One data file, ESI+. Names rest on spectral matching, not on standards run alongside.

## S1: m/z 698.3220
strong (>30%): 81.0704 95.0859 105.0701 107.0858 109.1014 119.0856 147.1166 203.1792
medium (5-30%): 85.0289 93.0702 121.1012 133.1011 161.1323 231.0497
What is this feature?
Fragment formulas: 203.1792 C15H23+, 147.1166 C11H15+. C30H52NO17+; most likely C30H48O17 as [M+NH4]+. No structure assigned. Eluted at 3.8 min.

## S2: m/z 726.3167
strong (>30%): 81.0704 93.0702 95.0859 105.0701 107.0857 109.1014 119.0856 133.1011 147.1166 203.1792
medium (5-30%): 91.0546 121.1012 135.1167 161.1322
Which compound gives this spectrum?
Fragment formulas: 203.1792 C15H23+, 107.0857 C8H11+. Ion C31H52NO18+; neutral C31H48O18, RDBE 8; structure open. Eluted at 3.9 min.

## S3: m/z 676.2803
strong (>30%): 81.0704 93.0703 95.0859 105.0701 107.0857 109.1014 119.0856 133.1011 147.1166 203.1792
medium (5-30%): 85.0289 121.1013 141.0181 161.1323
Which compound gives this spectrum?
Assigned ions: 203.1792 C15H23+, 147.1166 C11H15+, 107.0857 C8H11+, 95.0859 C7H11+. C30H46NO16+; most likely C30H42O16 as [M+NH4]+. No structure assigned. Eluted at 5.0 min.

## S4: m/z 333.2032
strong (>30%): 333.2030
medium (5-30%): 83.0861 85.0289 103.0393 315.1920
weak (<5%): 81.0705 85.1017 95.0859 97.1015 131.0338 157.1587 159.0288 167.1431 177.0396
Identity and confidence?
Composition C18H30NaO4+; not identified further. Another ion of the same compound would help confirm this. Eluted at 4.9 min.

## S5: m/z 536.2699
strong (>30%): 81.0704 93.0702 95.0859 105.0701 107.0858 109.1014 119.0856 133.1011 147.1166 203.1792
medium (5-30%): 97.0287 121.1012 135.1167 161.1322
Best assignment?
Peaks explained: 203.1792 C15H23+, 107.0858 C8H11+, 95.0859 C7H11+. C24H42NO12+; most likely C24H38O12 as [M+NH4]+. No structure assigned. Eluted at 4.1 min.

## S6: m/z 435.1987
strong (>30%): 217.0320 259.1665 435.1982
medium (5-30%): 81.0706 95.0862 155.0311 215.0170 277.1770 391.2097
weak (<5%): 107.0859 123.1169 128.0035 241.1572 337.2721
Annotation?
Assigned ions: 391.2097 C20H32NaO6+, 259.1665 C15H24NaO2+, 217.0320 C6H10NaO7+, 215.0170 C6H8NaO7+, 155.0311 C5H8NaO4+, 95.0862 C7H11+. C21H32NaO8+; most likely C21H32O8 as [M+Na]+. No structure assigned. Eluted at 4.5 min.

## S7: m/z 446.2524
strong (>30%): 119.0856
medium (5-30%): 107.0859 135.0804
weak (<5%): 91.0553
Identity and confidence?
C25H36NO6+; most likely C25H32O6 as [M+NH4]+. No structure assigned. Eluted at 5.3 min.
Chance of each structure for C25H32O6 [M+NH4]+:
  Cc1ccc(C2OC(C(O)CO)C3OC(c4ccc(C)c(C)c4)OC(C)C3O2)cc1C (0.13)
  Cc1ccc(C2OC3COC(c4ccc(C(C)C)cc4)OC3C(C(O)CO)O2)cc1C (0.09)
  Cc1ccc(C2OCC3OC(c4ccc(C(C)C)cc4)OC(C(O)CO)C3O2)cc1C (0.05)
  not listed (0.73)

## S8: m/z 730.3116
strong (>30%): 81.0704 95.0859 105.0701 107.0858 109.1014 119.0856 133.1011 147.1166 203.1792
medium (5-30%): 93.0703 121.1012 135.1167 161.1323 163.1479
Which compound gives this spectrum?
Fragments: 203.1792 C15H23+, 147.1166 C11H15+, 95.0859 C7H11+. C30H52NO19+ fits the precursor and fragments; [M+NH4]+ of C30H48O19. Structure not assigned. Eluted at 3.7 min.

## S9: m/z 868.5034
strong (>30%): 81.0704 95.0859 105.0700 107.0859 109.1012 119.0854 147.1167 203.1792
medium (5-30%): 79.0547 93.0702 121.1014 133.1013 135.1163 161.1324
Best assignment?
Fragments: 203.1792 C15H23+, 147.1167 C11H15+, 109.1012 C8H13+, 107.0859 C8H11+, 105.0700 C8H9+, 95.0859 C7H11+. Composition C45H74NO15+; not identified further. Eluted at 9.0 min.

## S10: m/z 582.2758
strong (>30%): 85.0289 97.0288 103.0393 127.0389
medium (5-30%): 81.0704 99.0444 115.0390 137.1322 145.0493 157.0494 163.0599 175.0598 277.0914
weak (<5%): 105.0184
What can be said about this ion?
Peaks explained: 127.0389 C6H7O3+, 103.0393 C4H7O3+, 85.0289 C4H5O2+. C25H44NO14+; most likely C25H40O14 as [M+NH4]+. No structure assigned. Eluted at 4.1 min.

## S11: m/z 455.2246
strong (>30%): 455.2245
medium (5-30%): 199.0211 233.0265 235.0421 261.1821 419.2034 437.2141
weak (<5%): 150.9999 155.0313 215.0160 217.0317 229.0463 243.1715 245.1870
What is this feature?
Assigned ions: 261.1821 C15H26NaO2+, 235.0421 C6H12NaO8+. C21H36NaO9+; most likely C21H36O9 as [M+Na]+. No structure assigned. Eluted at 4.0 min.

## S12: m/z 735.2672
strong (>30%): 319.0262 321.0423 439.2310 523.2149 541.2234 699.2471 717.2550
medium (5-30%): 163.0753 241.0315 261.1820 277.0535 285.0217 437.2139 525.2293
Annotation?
Formula C35H41F3N4O8S ([M+H]+), rings plus double bonds: 16. No structure assigned. Eluted at 3.7 min.

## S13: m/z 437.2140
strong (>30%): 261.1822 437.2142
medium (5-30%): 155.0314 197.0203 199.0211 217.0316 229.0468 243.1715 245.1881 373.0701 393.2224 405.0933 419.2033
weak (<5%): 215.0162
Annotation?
Fragment formulas: 419.2033 C21H32NaO7+, 261.1822 C15H26NaO2+, 245.1881 C15H26NaO+, 243.1715 C15H24NaO+, 217.0316 C6H10NaO7+, 155.0314 C5H8NaO4+. C21H34NaO8+; most likely C21H34O8 as [M+Na]+. No structure assigned. Eluted at 4.3 min.

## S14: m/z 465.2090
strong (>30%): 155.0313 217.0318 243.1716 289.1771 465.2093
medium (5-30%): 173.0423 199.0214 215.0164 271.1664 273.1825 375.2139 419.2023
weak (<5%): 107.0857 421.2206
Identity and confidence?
Fragments: 289.1771 C16H26NaO3+, 243.1716 C15H24NaO+, 217.0318 C6H10NaO7+, 155.0313 C5H8NaO4+. C22H34NaO9+; most likely C22H34O9 as [M+Na]+. No structure assigned. Eluted at 4.8 min.

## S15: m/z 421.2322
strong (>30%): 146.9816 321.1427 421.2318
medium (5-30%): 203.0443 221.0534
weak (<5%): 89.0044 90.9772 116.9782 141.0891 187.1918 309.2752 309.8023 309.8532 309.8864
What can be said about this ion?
Fragments: 203.0443 C6H13NaO4P+, 146.9816 C2H5NaO4P+, 141.0891 C6H14NaO2+. [M+Na]+, C18H39O7P, CCCCOCCOP(=O)(OCCOCCCC)OCCOCCCC, Tri(butoxyethyl)phosphate [level 2] No standard was run, so an isomer is possible. Compound class: Organic phosphoric acids and derivatives. Eluted at 6.4 min.

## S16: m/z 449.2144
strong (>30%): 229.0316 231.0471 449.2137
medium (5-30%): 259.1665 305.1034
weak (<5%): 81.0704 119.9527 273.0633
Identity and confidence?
Peaks explained: 231.0471 C7H12NaO7+, 229.0316 C7H10NaO7+. C22H34NaO8+; most likely C22H34O8 as [M+Na]+. No structure assigned. Eluted at 4.6 min.

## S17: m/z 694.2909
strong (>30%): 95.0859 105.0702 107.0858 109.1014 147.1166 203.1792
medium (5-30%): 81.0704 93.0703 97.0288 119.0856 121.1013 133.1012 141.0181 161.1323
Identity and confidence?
Tentative composition C30H48NO17+. Another ion of the same compound would help confirm this. Eluted at 4.2 min.

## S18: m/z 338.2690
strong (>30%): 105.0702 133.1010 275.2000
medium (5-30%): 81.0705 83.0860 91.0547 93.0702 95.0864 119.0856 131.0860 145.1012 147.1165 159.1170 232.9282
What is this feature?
Fragments: 275.2000 C18H27O2+, 133.1010 C10H13+. Composition C20H36NO3+; not identified further. Eluted at 6.0 min.

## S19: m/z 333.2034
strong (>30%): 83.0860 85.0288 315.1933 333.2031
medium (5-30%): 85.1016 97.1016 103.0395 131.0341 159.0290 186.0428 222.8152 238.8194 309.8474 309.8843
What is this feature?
Composition C18H30NaO4+; not identified further. Another ion of the same compound would help confirm this. Eluted at 6.2 min.

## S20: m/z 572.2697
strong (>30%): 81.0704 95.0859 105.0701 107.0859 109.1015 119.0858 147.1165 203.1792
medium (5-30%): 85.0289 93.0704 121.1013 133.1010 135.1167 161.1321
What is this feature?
Fragment formulas: 203.1792 C15H23+, 147.1165 C11H15+, 109.1015 C8H13+, 107.0859 C8H11+, 105.0701 C8H9+, 95.0859 C7H11+. C27H42NO12+; most likely C27H38O12 as [M+NH4]+. No structure assigned. Eluted at 4.7 min.

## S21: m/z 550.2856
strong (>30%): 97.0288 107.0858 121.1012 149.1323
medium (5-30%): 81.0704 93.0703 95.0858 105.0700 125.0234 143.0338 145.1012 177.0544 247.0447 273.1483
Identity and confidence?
Main product ions: 149.1323 C11H17+, 121.1012 C9H13+, 107.0858 C8H11+, 97.0288 C5H5O2+. C25H44NO12+; most likely C25H40O12 as [M+NH4]+. No structure assigned. Eluted at 4.1 min.

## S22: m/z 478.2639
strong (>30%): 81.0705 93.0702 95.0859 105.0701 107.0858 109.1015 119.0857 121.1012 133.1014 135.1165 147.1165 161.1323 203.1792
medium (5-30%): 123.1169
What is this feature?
Main product ions: 147.1165 C11H15+, 105.0701 C8H9+. Tentative composition C22H40NO10+. Eluted at 4.5 min.

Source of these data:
Species: Stachytarpheta cayennensis
Acquired on: Q Exactive
Method: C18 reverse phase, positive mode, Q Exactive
Extract: methanol-water (4:1)
Material: plant
Latitude and longitude as deposited: 21.59 N, 157.96 W
Study: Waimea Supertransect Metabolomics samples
